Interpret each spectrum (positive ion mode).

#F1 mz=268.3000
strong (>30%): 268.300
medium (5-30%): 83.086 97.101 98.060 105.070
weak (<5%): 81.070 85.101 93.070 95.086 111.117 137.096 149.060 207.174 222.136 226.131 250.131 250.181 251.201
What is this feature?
The ion is C18H38N+. RT = 10.1 min

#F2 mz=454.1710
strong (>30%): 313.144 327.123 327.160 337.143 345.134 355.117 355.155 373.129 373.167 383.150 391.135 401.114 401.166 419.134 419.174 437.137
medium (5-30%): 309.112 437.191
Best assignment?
The ion is C21H28NO10+. Another ion of the same compound would help confirm this. RT = 4.5 min

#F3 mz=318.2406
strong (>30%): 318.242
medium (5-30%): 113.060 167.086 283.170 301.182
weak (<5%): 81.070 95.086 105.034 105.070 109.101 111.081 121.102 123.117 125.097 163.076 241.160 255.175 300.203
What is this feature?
The ion is C18H33NNaO2+. Another ion of the same compound would help confirm this. RT = 10.3 min

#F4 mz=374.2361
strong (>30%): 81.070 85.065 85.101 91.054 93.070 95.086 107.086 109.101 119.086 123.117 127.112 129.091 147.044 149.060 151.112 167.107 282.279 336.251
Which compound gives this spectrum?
Precursor ion composition C19H36NO4S+; no structure assigned. RT = 9.8 min

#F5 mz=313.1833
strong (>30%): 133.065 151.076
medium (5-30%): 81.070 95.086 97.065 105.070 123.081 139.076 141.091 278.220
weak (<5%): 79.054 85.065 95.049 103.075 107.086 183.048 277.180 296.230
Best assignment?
Assigned ions: 151.076 C9H11O2+, 133.065 C9H9O+. Level 4: C17H29O3S+. RT = 9.3 min

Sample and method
Source given for the study: environmental samples
Acquired on: Q Exactive
Study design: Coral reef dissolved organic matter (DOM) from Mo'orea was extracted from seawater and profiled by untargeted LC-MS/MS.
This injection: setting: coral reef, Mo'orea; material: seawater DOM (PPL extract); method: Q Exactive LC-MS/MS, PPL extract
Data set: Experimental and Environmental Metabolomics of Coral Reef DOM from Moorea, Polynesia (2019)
